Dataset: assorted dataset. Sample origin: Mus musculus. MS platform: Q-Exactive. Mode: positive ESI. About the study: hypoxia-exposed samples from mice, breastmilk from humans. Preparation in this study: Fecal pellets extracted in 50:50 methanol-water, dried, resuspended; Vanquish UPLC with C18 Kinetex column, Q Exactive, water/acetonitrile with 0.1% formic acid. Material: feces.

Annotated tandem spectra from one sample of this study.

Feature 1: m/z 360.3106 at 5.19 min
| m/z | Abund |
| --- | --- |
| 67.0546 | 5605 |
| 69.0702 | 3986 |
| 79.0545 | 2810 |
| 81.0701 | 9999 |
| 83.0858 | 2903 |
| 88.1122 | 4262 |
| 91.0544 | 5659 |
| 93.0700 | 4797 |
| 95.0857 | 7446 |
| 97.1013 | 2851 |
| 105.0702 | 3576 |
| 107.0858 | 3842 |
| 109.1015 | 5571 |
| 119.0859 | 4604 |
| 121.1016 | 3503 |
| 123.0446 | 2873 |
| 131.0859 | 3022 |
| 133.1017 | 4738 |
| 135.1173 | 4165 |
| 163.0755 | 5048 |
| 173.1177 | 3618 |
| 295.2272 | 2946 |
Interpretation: The ion is C20H42NO4+. Likely class: Fatty Acyls.
Peak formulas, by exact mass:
m/z 67.0546 C5H7+
m/z 69.0702 C5H9+
m/z 79.0545 C6H7+
m/z 81.0701 C6H9+
m/z 83.0858 C6H11+
m/z 91.0544 C7H7+
m/z 93.0700 C7H9+
m/z 95.0857 C7H11+
m/z 97.1013 C7H13+
m/z 105.0702 C8H9+
m/z 107.0858 C8H11+
m/z 109.1015 C8H13+
m/z 119.0859 C9H11+
m/z 121.1016 C9H13+
m/z 123.0446 C7H7O2+
m/z 131.0859 C10H11+
m/z 133.1017 C10H13+
m/z 135.1173 C10H15+
m/z 173.1177 C9H17O3+ (loss of C11H25NO)

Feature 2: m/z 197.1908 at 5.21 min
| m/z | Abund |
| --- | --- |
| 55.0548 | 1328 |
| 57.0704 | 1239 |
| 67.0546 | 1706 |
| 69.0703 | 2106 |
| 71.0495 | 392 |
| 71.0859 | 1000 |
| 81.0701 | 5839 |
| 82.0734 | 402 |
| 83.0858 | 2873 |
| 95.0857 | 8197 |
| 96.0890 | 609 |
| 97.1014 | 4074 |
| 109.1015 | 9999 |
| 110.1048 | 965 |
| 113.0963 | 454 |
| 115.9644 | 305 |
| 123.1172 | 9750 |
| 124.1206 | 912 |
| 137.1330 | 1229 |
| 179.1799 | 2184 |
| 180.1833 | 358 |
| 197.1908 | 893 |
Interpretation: The ion is C13H25O+.
Peak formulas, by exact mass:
m/z 55.0548 C4H7+ (loss of C9H18O)
m/z 57.0704 C4H9+ (loss of C9H16O)
m/z 67.0546 C5H7+ (loss of C8H18O)
m/z 69.0703 C5H9+ (loss of C8H16O)
m/z 71.0859 C5H11+ (loss of C8H14O)
m/z 81.0701 C6H9+ (loss of C7H16O)
m/z 83.0858 C6H11+ (loss of C7H14O)
m/z 95.0857 C7H11+ (loss of C6H14O)
m/z 97.1014 C7H13+ (loss of C6H12O)
m/z 109.1015 C8H13+ (loss of C5H12O)
m/z 113.0963 C7H13O+ (loss of C6H12)
m/z 123.1172 C9H15+ (loss of C4H10O)
m/z 137.1330 C10H17+ (loss of C3H8O)
m/z 179.1799 C13H23+ (loss of H2O)
m/z 197.1908 C13H25O+ precursor

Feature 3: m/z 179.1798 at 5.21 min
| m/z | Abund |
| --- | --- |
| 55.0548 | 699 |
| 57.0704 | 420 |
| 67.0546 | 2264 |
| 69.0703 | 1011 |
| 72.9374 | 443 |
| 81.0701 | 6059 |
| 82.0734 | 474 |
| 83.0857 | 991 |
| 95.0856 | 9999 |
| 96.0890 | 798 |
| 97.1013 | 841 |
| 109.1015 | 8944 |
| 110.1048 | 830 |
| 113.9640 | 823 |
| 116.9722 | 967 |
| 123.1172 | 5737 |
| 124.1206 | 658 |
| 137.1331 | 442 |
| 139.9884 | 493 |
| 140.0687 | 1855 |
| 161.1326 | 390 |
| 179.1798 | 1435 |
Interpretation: The ion is C13H23+.
Peak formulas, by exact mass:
m/z 55.0548 C4H7+ (loss of C9H16)
m/z 57.0704 C4H9+ (loss of C9H14)
m/z 67.0546 C5H7+ (loss of C8H16)
m/z 69.0703 C5H9+ (loss of C8H14)
m/z 81.0701 C6H9+ (loss of C7H14)
m/z 83.0857 C6H11+ (loss of C7H12)
m/z 95.0856 C7H11+ (loss of C6H12)
m/z 97.1013 C7H13+ (loss of C6H10)
m/z 109.1015 C8H13+ (loss of C5H10)
m/z 123.1172 C9H15+ (loss of C4H8)
m/z 137.1331 C10H17+ (loss of C3H6)
m/z 179.1798 C13H23+ precursor

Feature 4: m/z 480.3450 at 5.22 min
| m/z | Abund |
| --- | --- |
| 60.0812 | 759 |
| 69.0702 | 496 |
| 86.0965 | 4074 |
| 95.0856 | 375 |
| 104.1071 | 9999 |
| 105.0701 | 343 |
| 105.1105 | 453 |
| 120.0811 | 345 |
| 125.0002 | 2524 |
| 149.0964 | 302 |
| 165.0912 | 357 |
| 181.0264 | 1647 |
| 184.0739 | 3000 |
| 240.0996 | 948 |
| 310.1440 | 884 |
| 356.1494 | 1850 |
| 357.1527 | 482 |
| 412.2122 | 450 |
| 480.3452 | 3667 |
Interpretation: Likely formula C24H50NO6P ([M+H]+, ion C24H51NO6P+). Likely class: Glycerophospholipids.
Peak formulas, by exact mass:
m/z 60.0812 C3H10N+
m/z 69.0702 C5H9+
m/z 86.0965 C5H12N+
m/z 104.1071 C5H14NO+
m/z 125.0002 C2H6O4P+
m/z 181.0264 C5H10O5P+
m/z 184.0739 C5H15NO4P+
m/z 240.0996 C8H19NO5P+
m/z 480.3452 C24H51NO6P+ precursor

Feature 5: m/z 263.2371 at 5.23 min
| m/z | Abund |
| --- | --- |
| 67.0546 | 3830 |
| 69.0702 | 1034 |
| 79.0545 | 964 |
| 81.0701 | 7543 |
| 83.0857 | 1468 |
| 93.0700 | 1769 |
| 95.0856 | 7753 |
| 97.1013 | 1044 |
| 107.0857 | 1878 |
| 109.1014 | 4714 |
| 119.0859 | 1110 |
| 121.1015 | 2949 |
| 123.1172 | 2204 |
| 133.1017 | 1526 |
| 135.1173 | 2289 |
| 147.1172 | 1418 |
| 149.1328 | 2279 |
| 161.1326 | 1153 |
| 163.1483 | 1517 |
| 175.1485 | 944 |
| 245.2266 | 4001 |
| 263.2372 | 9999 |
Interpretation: The ion is C18H31O+. Likely class: Fatty Acyls.
Peak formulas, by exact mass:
m/z 67.0546 C5H7+ (loss of C13H24O)
m/z 69.0702 C5H9+ (loss of C13H22O)
m/z 79.0545 C6H7+ (loss of C12H24O)
m/z 81.0701 C6H9+ (loss of C12H22O)
m/z 83.0857 C6H11+ (loss of C12H20O)
m/z 93.0700 C7H9+ (loss of C11H22O)
m/z 95.0856 C7H11+ (loss of C11H20O)
m/z 97.1013 C7H13+ (loss of C11H18O)
m/z 107.0857 C8H11+ (loss of C10H20O)
m/z 109.1014 C8H13+ (loss of C10H18O)
m/z 119.0859 C9H11+ (loss of C9H20O)
m/z 121.1015 C9H13+ (loss of C9H18O)
m/z 123.1172 C9H15+ (loss of C9H16O)
m/z 133.1017 C10H13+ (loss of C8H18O)
m/z 135.1173 C10H15+ (loss of C8H16O)
m/z 147.1172 C11H15+ (loss of C7H16O)
m/z 149.1328 C11H17+ (loss of C7H14O)
m/z 161.1326 C12H17+ (loss of C6H14O)
m/z 163.1483 C12H19+ (loss of C6H12O)
m/z 175.1485 C13H19+ (loss of C5H12O)
m/z 245.2266 C18H29+ (loss of H2O)
m/z 263.2372 C18H31O+ precursor

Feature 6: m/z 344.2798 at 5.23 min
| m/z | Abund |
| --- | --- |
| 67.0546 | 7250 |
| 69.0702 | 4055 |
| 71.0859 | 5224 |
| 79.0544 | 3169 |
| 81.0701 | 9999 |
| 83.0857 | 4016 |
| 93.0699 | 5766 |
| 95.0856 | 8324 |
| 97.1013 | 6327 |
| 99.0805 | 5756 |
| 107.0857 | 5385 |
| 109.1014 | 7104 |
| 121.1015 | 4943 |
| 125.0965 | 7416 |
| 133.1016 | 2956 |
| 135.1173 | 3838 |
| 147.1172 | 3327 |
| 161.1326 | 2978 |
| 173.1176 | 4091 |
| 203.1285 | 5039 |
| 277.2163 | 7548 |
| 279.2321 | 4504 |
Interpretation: The ion is C19H38NO4+. Likely class: Fatty Acyls.
Peak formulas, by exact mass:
m/z 67.0546 C5H7+
m/z 69.0702 C5H9+
m/z 71.0859 C5H11+
m/z 79.0544 C6H7+
m/z 81.0701 C6H9+
m/z 83.0857 C6H11+
m/z 93.0699 C7H9+
m/z 95.0856 C7H11+
m/z 97.1013 C7H13+
m/z 99.0805 C6H11O+
m/z 107.0857 C8H11+
m/z 109.1014 C8H13+
m/z 121.1015 C9H13+
m/z 125.0965 C8H13O+
m/z 133.1016 C10H13+
m/z 135.1173 C10H15+
m/z 147.1172 C11H15+ (loss of C8H23NO4)
m/z 161.1326 C12H17+ (loss of C7H21NO4)
m/z 173.1176 C9H17O3+ (loss of C10H21NO)
m/z 203.1285 C10H19O4+ (loss of C9H19N)
m/z 277.2163 C18H29O2+ (loss of CH9NO2)
m/z 279.2321 C18H31O2+ (loss of CH7NO2)

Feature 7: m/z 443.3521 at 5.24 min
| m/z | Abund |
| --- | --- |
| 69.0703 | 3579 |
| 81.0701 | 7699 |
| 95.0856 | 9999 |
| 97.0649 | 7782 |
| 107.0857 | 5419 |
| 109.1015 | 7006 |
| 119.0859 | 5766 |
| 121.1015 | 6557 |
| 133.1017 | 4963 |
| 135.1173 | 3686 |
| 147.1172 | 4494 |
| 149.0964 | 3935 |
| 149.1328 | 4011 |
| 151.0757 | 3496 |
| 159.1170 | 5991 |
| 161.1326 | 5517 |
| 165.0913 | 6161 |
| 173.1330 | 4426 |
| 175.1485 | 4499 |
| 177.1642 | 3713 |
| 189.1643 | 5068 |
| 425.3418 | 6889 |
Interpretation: Likely formula C29H46O3 ([M+H]+, ion C29H47O3+).
Peak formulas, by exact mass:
m/z 69.0703 C5H9+
m/z 81.0701 C6H9+
m/z 95.0856 C7H11+
m/z 97.0649 C6H9O+
m/z 107.0857 C8H11+
m/z 109.1015 C8H13+
m/z 119.0859 C9H11+
m/z 121.1015 C9H13+
m/z 133.1017 C10H13+
m/z 135.1173 C10H15+
m/z 147.1172 C11H15+
m/z 149.0964 C10H13O+
m/z 149.1328 C11H17+
m/z 151.0757 C9H11O2+
m/z 159.1170 C12H15+
m/z 161.1326 C12H17+
m/z 165.0913 C10H13O2+
m/z 173.1330 C13H17+
m/z 175.1485 C13H19+
m/z 177.1642 C13H21+
m/z 189.1643 C14H21+
m/z 425.3418 C29H45O2+ (loss of H2O)
Possible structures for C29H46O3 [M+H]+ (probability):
C=C(C)C1CCC2(C)CCC3(C)C(CCC4C5(C)C(O)OC(=O)C(C)(C)C5CCC43C)C12, p=0.08
CC1(C)CCC23CCC4C5(C)CCC6C(C)(C)C(O)CCC6(C)C5CCC4(OC2=O)C3C1, p=0.03
something else, p=0.89

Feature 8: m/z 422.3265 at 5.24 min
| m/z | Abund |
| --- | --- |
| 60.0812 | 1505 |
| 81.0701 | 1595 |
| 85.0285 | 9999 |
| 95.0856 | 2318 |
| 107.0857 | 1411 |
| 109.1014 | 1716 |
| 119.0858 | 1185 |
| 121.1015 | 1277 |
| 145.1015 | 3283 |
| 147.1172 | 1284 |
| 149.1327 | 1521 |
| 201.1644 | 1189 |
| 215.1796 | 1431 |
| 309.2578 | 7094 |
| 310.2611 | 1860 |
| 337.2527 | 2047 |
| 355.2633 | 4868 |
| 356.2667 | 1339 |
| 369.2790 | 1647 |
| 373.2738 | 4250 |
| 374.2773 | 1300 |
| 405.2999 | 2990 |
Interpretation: The ion is C25H44NO4+. Likely class: Steroids and steroid derivatives.
Peak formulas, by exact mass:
m/z 81.0701 C6H9+
m/z 85.0285 C4H5O2+
m/z 95.0856 C7H11+
m/z 107.0857 C8H11+
m/z 109.1014 C8H13+
m/z 119.0858 C9H11+
m/z 121.1015 C9H13+
m/z 145.1015 C11H13+
m/z 147.1172 C11H15+
m/z 149.1327 C11H17+
m/z 201.1644 C15H21+
m/z 215.1796 C16H23+
m/z 309.2578 C23H33+ (loss of C2H11NO4)
m/z 337.2527 C24H33O+ (loss of CH11NO3)
m/z 355.2633 C24H35O2+ (loss of CH9NO2)
m/z 369.2790 C25H37O2+ (loss of 2 H2O + NH3)
m/z 373.2738 C24H37O3+ (loss of CH7NO)
m/z 405.2999 C25H41O4+ (loss of NH3)

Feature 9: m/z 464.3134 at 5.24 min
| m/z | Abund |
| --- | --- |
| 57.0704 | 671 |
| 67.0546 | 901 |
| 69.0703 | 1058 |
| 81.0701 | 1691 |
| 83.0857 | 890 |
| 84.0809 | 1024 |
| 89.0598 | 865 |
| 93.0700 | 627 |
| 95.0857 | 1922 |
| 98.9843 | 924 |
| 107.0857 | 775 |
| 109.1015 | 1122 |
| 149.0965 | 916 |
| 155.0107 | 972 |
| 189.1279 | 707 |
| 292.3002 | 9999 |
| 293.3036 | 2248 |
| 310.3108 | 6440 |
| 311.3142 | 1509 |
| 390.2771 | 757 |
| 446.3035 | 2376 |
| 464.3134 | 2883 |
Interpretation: Level 3: C23H46NO6P | [M+H]+ | LPE O-18:2 or isomer. Double-bond position and branching are not determined. (ether lysophosphatidylethanolamine).
Peak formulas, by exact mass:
m/z 81.0701 C6H9+
m/z 83.0857 C6H11+
m/z 84.0809 C5H10N+
m/z 93.0700 C7H9+
m/z 95.0857 C7H11+
m/z 98.9843 H4O4P+
m/z 107.0857 C8H11+
m/z 109.1015 C8H13+
m/z 155.0107 C3H8O5P+
m/z 292.3002 C20H38N+ (loss of C3H9O6P)
m/z 310.3108 C20H40NO+ (loss of C3H7O5P)
m/z 390.2771 C20H41NO4P+ (loss of C3H6O2)
m/z 464.3134 C23H47NO6P+ precursor

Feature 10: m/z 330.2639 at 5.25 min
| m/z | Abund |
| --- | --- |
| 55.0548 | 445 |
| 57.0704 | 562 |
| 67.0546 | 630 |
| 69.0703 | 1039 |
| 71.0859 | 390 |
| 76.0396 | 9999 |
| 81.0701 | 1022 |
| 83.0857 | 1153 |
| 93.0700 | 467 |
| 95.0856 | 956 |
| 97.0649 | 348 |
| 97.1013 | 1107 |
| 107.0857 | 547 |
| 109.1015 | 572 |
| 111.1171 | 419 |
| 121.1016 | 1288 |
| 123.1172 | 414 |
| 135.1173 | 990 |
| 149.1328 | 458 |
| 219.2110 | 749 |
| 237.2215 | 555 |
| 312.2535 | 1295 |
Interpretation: Putatively 3-hydroxyhexadecanoyl glycine (C18H35NO4, [M+H]+): CCCCCCCCCCCCCC(O)CC(=O)NCC(=O)O The spectrum does not place double bonds or branches. Compound class: Organic acids and derivatives > Carboxylic acids and derivatives.
Peak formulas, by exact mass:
m/z 55.0548 C4H7+
m/z 57.0704 C4H9+
m/z 67.0546 C5H7+
m/z 69.0703 C5H9+
m/z 71.0859 C5H11+
m/z 76.0396 C2H6NO2+
m/z 81.0701 C6H9+
m/z 83.0857 C6H11+
m/z 93.0700 C7H9+
m/z 95.0856 C7H11+
m/z 97.0649 C6H9O+
m/z 97.1013 C7H13+
m/z 107.0857 C8H11+
m/z 109.1015 C8H13+
m/z 111.1171 C8H15+
m/z 121.1016 C9H13+
m/z 123.1172 C9H15+
m/z 135.1173 C10H15+ (loss of C8H21NO4)
m/z 149.1328 C11H17+ (loss of C7H19NO4)
m/z 219.2110 C16H27+ (loss of C2H9NO4)
m/z 237.2215 C16H29O+ (loss of C2H7NO3)
m/z 312.2535 C18H34NO3+ (loss of H2O)

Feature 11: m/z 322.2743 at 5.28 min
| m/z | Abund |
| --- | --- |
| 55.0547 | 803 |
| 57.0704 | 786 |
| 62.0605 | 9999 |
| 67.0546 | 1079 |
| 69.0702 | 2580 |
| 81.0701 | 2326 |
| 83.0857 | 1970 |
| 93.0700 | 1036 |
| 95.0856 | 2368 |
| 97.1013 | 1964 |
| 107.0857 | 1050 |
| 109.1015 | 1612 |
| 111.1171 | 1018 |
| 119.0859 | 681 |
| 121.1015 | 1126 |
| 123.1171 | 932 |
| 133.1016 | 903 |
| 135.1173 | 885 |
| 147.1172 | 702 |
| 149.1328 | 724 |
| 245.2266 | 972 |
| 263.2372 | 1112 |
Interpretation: [M+H]+ of NAE 18:3, C20H35NO2 (rule-based lipid annotation).
Peak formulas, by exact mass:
m/z 55.0547 C4H7+
m/z 57.0704 C4H9+
m/z 62.0605 C2H8NO+
m/z 67.0546 C5H7+
m/z 69.0702 C5H9+
m/z 81.0701 C6H9+
m/z 83.0857 C6H11+
m/z 93.0700 C7H9+
m/z 95.0856 C7H11+
m/z 97.1013 C7H13+
m/z 107.0857 C8H11+
m/z 109.1015 C8H13+
m/z 111.1171 C8H15+
m/z 119.0859 C9H11+
m/z 121.1015 C9H13+
m/z 123.1171 C9H15+ (loss of C11H21NO2)
m/z 133.1016 C10H13+ (loss of C10H23NO2)
m/z 135.1173 C10H15+ (loss of C10H21NO2)
m/z 147.1172 C11H15+ (loss of C9H21NO2)
m/z 149.1328 C11H17+ (loss of C9H19NO2)
m/z 245.2266 C18H29+ (loss of C2H7NO2)
m/z 263.2372 C18H31O+ (loss of C2H5NO)

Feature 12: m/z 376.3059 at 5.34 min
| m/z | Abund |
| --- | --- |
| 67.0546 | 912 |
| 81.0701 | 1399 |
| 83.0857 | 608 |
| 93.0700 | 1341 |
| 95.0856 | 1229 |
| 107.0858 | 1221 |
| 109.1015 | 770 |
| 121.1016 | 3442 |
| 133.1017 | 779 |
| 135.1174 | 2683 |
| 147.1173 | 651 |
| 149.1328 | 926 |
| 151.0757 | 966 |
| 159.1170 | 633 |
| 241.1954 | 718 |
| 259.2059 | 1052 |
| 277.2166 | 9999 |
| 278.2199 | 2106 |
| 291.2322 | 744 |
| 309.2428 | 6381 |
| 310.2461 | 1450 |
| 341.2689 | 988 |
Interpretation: Likely formula C20H38O5 ([M+NH4]+, ion C20H42NO5+). Likely class: Fatty Acyls.
Peak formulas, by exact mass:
m/z 67.0546 C5H7+
m/z 81.0701 C6H9+
m/z 83.0857 C6H11+
m/z 93.0700 C7H9+
m/z 95.0856 C7H11+
m/z 107.0858 C8H11+
m/z 109.1015 C8H13+
m/z 121.1016 C9H13+
m/z 133.1017 C10H13+
m/z 135.1174 C10H15+
m/z 147.1173 C11H15+
m/z 149.1328 C11H17+
m/z 151.0757 C9H11O2+
m/z 159.1170 C12H15+
m/z 259.2059 C18H27O+ (loss of C2H15NO4)
m/z 277.2166 C18H29O2+ (loss of C2H13NO3)
m/z 291.2322 C19H31O2+ (loss of CH11NO3)
m/z 309.2428 C19H33O3+ (loss of CH9NO2)
m/z 341.2689 C20H37O4+ (loss of H2O + NH3)

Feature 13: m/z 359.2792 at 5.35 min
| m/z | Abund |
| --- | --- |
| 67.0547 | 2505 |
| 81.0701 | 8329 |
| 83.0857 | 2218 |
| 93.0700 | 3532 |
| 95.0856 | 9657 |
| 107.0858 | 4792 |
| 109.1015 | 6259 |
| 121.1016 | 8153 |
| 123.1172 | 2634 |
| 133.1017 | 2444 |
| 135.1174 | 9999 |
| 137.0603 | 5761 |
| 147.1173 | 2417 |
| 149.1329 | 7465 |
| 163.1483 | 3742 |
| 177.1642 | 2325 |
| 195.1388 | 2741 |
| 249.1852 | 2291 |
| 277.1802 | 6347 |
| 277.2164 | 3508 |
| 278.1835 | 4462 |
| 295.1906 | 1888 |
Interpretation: Likely formula C20H38O5 ([M+H]+, ion C20H39O5+).
Peak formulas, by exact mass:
m/z 67.0547 C5H7+
m/z 81.0701 C6H9+
m/z 83.0857 C6H11+
m/z 93.0700 C7H9+
m/z 95.0856 C7H11+
m/z 107.0858 C8H11+
m/z 109.1015 C8H13+
m/z 121.1016 C9H13+
m/z 123.1172 C9H15+
m/z 133.1017 C10H13+
m/z 135.1174 C10H15+
m/z 137.0603 C8H9O2+
m/z 147.1173 C11H15+
m/z 149.1329 C11H17+
m/z 163.1483 C12H19+ (loss of C8H20O5)
m/z 177.1642 C13H21+ (loss of C7H18O5)
m/z 195.1388 C12H19O2+ (loss of C8H20O3)
m/z 277.2164 C18H29O2+ (loss of C2H10O3)

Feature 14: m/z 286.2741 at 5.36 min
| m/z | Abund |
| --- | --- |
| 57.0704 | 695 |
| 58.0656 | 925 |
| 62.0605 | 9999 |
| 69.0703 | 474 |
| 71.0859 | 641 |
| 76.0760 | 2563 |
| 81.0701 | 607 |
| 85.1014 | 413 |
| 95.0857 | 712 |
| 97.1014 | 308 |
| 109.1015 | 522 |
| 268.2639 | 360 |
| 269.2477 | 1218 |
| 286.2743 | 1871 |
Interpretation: Lipid: NAE 15:0 (C17H35NO2, [M+H]+). The spectrum gives chain length, not branching or attachment site.
Peak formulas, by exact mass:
m/z 57.0704 C4H9+
m/z 58.0656 C3H8N+
m/z 62.0605 C2H8NO+
m/z 69.0703 C5H9+
m/z 71.0859 C5H11+
m/z 76.0760 C3H10NO+
m/z 81.0701 C6H9+
m/z 85.1014 C6H13+
m/z 95.0857 C7H11+ (loss of C10H25NO2)
m/z 109.1015 C8H13+ (loss of C9H23NO2)
m/z 269.2477 C17H33O2+ (loss of NH3)
m/z 286.2743 C17H36NO2+ precursor

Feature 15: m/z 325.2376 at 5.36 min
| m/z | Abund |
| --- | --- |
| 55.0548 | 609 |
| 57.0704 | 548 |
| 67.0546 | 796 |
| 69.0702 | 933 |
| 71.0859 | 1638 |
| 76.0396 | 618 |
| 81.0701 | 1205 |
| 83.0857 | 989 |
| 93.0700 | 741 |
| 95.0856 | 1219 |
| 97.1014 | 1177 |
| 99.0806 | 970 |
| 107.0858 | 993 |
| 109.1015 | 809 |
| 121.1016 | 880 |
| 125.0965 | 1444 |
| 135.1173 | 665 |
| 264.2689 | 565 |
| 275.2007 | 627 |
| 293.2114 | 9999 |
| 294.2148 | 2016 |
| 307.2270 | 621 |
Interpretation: The ion is C19H33O4+. Likely class: Fatty Acyls.
Peak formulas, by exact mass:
m/z 55.0548 C4H7+
m/z 57.0704 C4H9+
m/z 67.0546 C5H7+
m/z 69.0702 C5H9+
m/z 71.0859 C5H11+
m/z 81.0701 C6H9+
m/z 83.0857 C6H11+
m/z 93.0700 C7H9+
m/z 95.0856 C7H11+
m/z 97.1014 C7H13+
m/z 99.0806 C6H11O+
m/z 107.0858 C8H11+
m/z 109.1015 C8H13+
m/z 121.1016 C9H13+
m/z 125.0965 C8H13O+
m/z 135.1173 C10H15+ (loss of C9H18O4)
m/z 275.2007 C18H27O2+ (loss of CH6O2)
m/z 293.2114 C18H29O3+ (loss of CH4O)
m/z 307.2270 C19H31O3+ (loss of H2O)

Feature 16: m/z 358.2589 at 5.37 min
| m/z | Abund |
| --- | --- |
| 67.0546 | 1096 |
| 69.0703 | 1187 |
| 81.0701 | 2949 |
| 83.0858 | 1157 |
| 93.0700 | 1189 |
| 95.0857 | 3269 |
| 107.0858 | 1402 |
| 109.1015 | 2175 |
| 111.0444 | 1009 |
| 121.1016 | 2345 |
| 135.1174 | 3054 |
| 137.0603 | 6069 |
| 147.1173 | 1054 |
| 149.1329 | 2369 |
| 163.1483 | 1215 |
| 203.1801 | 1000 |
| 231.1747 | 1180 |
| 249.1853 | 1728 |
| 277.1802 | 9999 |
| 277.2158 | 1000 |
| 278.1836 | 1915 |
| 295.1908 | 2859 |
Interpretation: Likely formula C19H32O5 ([M+NH4]+, ion C19H36NO5+).
Peak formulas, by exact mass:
m/z 67.0546 C5H7+
m/z 69.0703 C5H9+
m/z 81.0701 C6H9+
m/z 83.0858 C6H11+
m/z 93.0700 C7H9+
m/z 95.0857 C7H11+
m/z 107.0858 C8H11+
m/z 109.1015 C8H13+
m/z 111.0444 C6H7O2+
m/z 121.1016 C9H13+
m/z 135.1174 C10H15+
m/z 137.0603 C8H9O2+
m/z 147.1173 C11H15+
m/z 149.1329 C11H17+
m/z 163.1483 C12H19+ (loss of C7H17NO5)
m/z 231.1747 C16H23O+ (loss of C3H13NO4)
m/z 249.1853 C16H25O2+ (loss of C3H11NO3)
m/z 277.1802 C17H25O3+ (loss of C2H11NO2)
m/z 295.1908 C17H27O4+ (loss of C2H9NO)
Possible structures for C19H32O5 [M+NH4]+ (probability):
COC(=O)CCCCCCCCCCC1(OC)OC(=O)C(C)=C1C, p=0.38
something else, p=0.62

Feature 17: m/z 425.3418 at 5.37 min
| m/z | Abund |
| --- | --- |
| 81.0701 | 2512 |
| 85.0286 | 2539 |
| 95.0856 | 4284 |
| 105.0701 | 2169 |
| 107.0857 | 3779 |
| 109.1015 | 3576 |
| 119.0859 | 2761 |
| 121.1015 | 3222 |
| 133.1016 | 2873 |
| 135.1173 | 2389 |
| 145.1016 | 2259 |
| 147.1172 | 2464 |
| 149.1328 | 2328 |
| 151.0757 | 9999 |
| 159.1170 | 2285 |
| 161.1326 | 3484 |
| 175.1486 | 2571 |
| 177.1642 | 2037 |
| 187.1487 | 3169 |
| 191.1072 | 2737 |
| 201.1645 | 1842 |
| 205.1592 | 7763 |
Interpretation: The ion is C29H45O2+.
Peak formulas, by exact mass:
m/z 81.0701 C6H9+
m/z 85.0286 C4H5O2+
m/z 95.0856 C7H11+
m/z 105.0701 C8H9+
m/z 107.0857 C8H11+
m/z 109.1015 C8H13+
m/z 119.0859 C9H11+
m/z 121.1015 C9H13+
m/z 133.1016 C10H13+
m/z 135.1173 C10H15+
m/z 145.1016 C11H13+
m/z 147.1172 C11H15+
m/z 149.1328 C11H17+
m/z 151.0757 C9H11O2+
m/z 159.1170 C12H15+
m/z 161.1326 C12H17+
m/z 175.1486 C13H19+
m/z 177.1642 C13H21+
m/z 187.1487 C14H19+
m/z 191.1072 C12H15O2+
m/z 201.1645 C15H21+
m/z 205.1592 C14H21O+
Possible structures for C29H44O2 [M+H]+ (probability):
CC1(C)CCC2=C(C1)C1CCC3C4(C)CCC(=O)C(C)(C)C4CCC3(C)C1(C)CC2=O (in silico), p=0.11
alpha-Tocotrienol, CC(C)=CCCC(C)=CCCC(C)=CCCC1(C)CCc2c(C)c(O)c(C)c(C)c2O1, p=0.09
something else, p=0.80

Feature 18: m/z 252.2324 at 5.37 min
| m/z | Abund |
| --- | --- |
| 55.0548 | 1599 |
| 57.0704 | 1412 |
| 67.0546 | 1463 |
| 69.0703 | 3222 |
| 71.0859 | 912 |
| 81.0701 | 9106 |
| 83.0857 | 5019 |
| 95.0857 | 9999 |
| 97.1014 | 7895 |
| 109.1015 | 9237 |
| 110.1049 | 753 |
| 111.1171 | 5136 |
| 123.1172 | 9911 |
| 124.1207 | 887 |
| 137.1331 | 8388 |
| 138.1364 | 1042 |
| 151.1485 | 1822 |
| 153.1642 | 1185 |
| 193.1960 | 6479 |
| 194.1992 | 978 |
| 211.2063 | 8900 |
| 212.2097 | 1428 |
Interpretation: The ion is C16H30NO+.
Peak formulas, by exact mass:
m/z 55.0548 C4H7+ (loss of C12H23NO)
m/z 57.0704 C4H9+ (loss of C12H21NO)
m/z 67.0546 C5H7+ (loss of C11H23NO)
m/z 69.0703 C5H9+ (loss of C11H21NO)
m/z 71.0859 C5H11+ (loss of C11H19NO)
m/z 81.0701 C6H9+ (loss of C10H21NO)
m/z 83.0857 C6H11+ (loss of C10H19NO)
m/z 95.0857 C7H11+ (loss of C9H19NO)
m/z 97.1014 C7H13+ (loss of C9H17NO)
m/z 109.1015 C8H13+ (loss of C8H17NO)
m/z 111.1171 C8H15+ (loss of C8H15NO)
m/z 123.1172 C9H15+ (loss of C7H15NO)
m/z 137.1331 C10H17+ (loss of C6H13NO)
m/z 151.1485 C11H19+ (loss of C5H11NO)
m/z 153.1642 C11H21+ (loss of C5H9NO)
m/z 193.1960 C14H25+ (loss of C2H5NO)
m/z 211.2063 C14H27O+ (loss of C2H3N)

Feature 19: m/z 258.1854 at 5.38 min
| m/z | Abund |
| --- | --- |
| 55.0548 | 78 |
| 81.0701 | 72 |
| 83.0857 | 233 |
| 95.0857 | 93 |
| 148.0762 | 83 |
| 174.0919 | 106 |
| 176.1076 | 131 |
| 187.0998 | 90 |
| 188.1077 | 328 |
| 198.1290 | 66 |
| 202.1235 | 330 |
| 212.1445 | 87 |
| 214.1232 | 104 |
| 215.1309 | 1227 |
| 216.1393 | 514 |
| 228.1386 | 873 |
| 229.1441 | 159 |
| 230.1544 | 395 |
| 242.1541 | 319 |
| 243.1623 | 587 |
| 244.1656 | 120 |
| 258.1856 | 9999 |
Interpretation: The ion is C17H24NO+.
Peak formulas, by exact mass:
m/z 55.0548 C4H7+
m/z 81.0701 C6H9+ (loss of C11H15NO)
m/z 83.0857 C6H11+ (loss of C11H13NO)
m/z 95.0857 C7H11+ (loss of C10H13NO)
m/z 148.0762 C9H10NO+ (loss of C8H14)
m/z 174.0919 C11H12NO+ (loss of C6H12)
m/z 176.1076 C11H14NO+ (loss of C6H10)
m/z 188.1077 C12H14NO+ (loss of C5H10)
m/z 198.1290 C14H16N+ (loss of C3H8O)
m/z 202.1235 C13H16NO+ (loss of C4H8)
m/z 212.1445 C15H18N+ (loss of C2H6O)
m/z 214.1232 C14H16NO+ (loss of C3H8)
m/z 215.1309 C14H17NO+•
m/z 216.1393 C14H18NO+ (loss of C3H6)
m/z 228.1386 C15H18NO+ (loss of C2H6)
m/z 230.1544 C15H20NO+ (loss of C2H4)
m/z 242.1541 C16H20NO+ (loss of CH4)
m/z 243.1623 C16H21NO+•
m/z 258.1856 C17H24NO+ precursor

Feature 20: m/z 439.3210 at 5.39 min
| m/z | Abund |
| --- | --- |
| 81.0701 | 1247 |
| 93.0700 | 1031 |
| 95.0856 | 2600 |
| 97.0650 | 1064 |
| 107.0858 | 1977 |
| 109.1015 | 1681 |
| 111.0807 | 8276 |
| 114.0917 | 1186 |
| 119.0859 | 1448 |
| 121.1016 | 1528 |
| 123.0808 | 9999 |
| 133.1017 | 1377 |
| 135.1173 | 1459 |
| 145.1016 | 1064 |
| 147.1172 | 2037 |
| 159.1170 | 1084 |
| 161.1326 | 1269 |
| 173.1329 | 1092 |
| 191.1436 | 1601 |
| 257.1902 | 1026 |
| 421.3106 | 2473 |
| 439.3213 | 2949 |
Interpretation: The ion is C29H43O3+.
Peak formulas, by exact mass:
m/z 81.0701 C6H9+
m/z 93.0700 C7H9+
m/z 95.0856 C7H11+
m/z 97.0650 C6H9O+
m/z 107.0858 C8H11+
m/z 109.1015 C8H13+
m/z 111.0807 C7H11O+
m/z 119.0859 C9H11+
m/z 121.1016 C9H13+
m/z 123.0808 C8H11O+
m/z 133.1017 C10H13+
m/z 135.1173 C10H15+
m/z 145.1016 C11H13+
m/z 147.1172 C11H15+
m/z 159.1170 C12H15+
m/z 161.1326 C12H17+
m/z 173.1329 C13H17+
m/z 191.1436 C13H19O+
m/z 257.1902 C18H25O+ (loss of C11H18O2)
m/z 421.3106 C29H41O2+ (loss of H2O)
m/z 439.3213 C29H43O3+ precursor

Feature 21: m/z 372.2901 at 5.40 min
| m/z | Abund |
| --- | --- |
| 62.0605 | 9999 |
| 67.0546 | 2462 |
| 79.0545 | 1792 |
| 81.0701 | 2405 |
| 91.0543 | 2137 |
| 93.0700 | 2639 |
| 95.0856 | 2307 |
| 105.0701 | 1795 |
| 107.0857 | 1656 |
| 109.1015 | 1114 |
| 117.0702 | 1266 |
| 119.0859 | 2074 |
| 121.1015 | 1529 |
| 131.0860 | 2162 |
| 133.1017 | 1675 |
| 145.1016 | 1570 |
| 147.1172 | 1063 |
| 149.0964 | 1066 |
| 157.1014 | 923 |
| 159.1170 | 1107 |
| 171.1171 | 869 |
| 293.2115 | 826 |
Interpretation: [M+H]+ of NAE 22:6, C24H37NO2 (rule-based lipid annotation).
Peak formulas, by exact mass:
m/z 62.0605 C2H8NO+
m/z 67.0546 C5H7+
m/z 79.0545 C6H7+
m/z 81.0701 C6H9+
m/z 91.0543 C7H7+
m/z 93.0700 C7H9+
m/z 95.0856 C7H11+
m/z 105.0701 C8H9+
m/z 107.0857 C8H11+
m/z 109.1015 C8H13+
m/z 117.0702 C9H9+
m/z 119.0859 C9H11+
m/z 121.1015 C9H13+
m/z 131.0860 C10H11+
m/z 133.1017 C10H13+
m/z 145.1016 C11H13+
m/z 147.1172 C11H15+
m/z 149.0964 C10H13O+
m/z 157.1014 C12H13+
m/z 159.1170 C12H15+
m/z 171.1171 C13H15+

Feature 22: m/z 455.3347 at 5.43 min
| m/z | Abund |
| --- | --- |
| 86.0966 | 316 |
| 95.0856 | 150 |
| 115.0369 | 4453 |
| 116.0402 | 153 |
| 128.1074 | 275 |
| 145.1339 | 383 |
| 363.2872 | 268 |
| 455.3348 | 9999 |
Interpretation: Likely formula C24H48O6 ([M+Na]+, ion C24H48NaO6+).
Peak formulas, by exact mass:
m/z 115.0369 C3H8NaO3+
m/z 363.2872 C21H40NaO3+ (loss of C3H8O3)
m/z 455.3348 C24H48NaO6+ precursor

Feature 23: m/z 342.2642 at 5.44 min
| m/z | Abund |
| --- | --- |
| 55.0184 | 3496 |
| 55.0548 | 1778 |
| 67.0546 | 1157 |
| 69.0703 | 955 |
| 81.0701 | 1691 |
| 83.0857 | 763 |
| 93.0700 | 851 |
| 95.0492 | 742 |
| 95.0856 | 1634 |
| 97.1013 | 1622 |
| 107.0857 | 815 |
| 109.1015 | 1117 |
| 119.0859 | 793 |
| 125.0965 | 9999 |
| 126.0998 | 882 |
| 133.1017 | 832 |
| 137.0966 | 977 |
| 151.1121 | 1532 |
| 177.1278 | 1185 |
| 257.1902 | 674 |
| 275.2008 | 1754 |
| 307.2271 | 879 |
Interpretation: The ion is C19H36NO4+.
Peak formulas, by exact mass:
m/z 55.0184 C3H3O+
m/z 55.0548 C4H7+
m/z 67.0546 C5H7+
m/z 69.0703 C5H9+
m/z 81.0701 C6H9+
m/z 83.0857 C6H11+
m/z 93.0700 C7H9+
m/z 95.0492 C6H7O+
m/z 95.0856 C7H11+
m/z 97.1013 C7H13+
m/z 107.0857 C8H11+
m/z 109.1015 C8H13+
m/z 119.0859 C9H11+
m/z 125.0965 C8H13O+
m/z 133.1017 C10H13+
m/z 137.0966 C9H13O+
m/z 151.1121 C10H15O+ (loss of C9H21NO3)
m/z 177.1278 C12H17O+ (loss of C7H19NO3)
m/z 257.1902 C18H25O+ (loss of CH11NO3)
m/z 275.2008 C18H27O2+ (loss of CH9NO2)
m/z 307.2271 C19H31O3+ (loss of H2O + NH3)

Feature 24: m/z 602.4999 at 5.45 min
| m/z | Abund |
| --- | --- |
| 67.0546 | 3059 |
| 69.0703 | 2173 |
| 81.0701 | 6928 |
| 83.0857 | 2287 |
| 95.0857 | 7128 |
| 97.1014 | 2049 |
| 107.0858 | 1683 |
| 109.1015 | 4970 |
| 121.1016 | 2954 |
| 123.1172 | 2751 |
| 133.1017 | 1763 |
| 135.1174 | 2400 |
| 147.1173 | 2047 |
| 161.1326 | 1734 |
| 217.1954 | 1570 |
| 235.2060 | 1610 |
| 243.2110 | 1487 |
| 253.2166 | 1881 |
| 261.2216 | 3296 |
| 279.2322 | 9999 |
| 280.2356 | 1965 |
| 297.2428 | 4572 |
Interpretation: The ion is C34H68NO7+.
Peak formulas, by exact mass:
m/z 67.0546 C5H7+
m/z 69.0703 C5H9+
m/z 81.0701 C6H9+
m/z 83.0857 C6H11+
m/z 95.0857 C7H11+
m/z 97.1014 C7H13+
m/z 107.0858 C8H11+
m/z 109.1015 C8H13+
m/z 121.1016 C9H13+
m/z 123.1172 C9H15+
m/z 133.1017 C10H13+
m/z 135.1174 C10H15+
m/z 147.1173 C11H15+
m/z 161.1326 C12H17+
m/z 217.1954 C16H25+
m/z 235.2060 C16H27O+
m/z 243.2110 C18H27+
m/z 253.2166 C16H29O2+
m/z 261.2216 C18H29O+
m/z 279.2322 C18H31O2+
m/z 297.2428 C18H33O3+

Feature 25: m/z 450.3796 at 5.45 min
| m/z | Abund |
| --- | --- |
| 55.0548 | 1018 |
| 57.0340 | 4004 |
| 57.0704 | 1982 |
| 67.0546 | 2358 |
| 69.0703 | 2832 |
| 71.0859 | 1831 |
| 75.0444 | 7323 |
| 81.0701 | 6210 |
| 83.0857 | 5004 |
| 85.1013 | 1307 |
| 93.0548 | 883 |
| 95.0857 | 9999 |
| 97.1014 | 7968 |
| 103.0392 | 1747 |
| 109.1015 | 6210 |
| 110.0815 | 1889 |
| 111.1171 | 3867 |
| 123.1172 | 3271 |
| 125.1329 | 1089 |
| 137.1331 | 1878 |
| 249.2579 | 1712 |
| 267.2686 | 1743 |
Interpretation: Likely formula C24H48O6 ([M+NH4]+, ion C24H52NO6+). Likely class: Fatty Acyls.
Peak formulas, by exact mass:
m/z 55.0548 C4H7+
m/z 57.0340 C3H5O+
m/z 57.0704 C4H9+
m/z 67.0546 C5H7+
m/z 69.0703 C5H9+
m/z 71.0859 C5H11+
m/z 75.0444 C3H7O2+
m/z 81.0701 C6H9+
m/z 83.0857 C6H11+
m/z 85.1013 C6H13+
m/z 93.0548 C3H9O3+
m/z 95.0857 C7H11+
m/z 97.1014 C7H13+
m/z 103.0392 C4H7O3+
m/z 109.1015 C8H13+
m/z 111.1171 C8H15+
m/z 123.1172 C9H15+
m/z 125.1329 C9H17+
m/z 137.1331 C10H17+
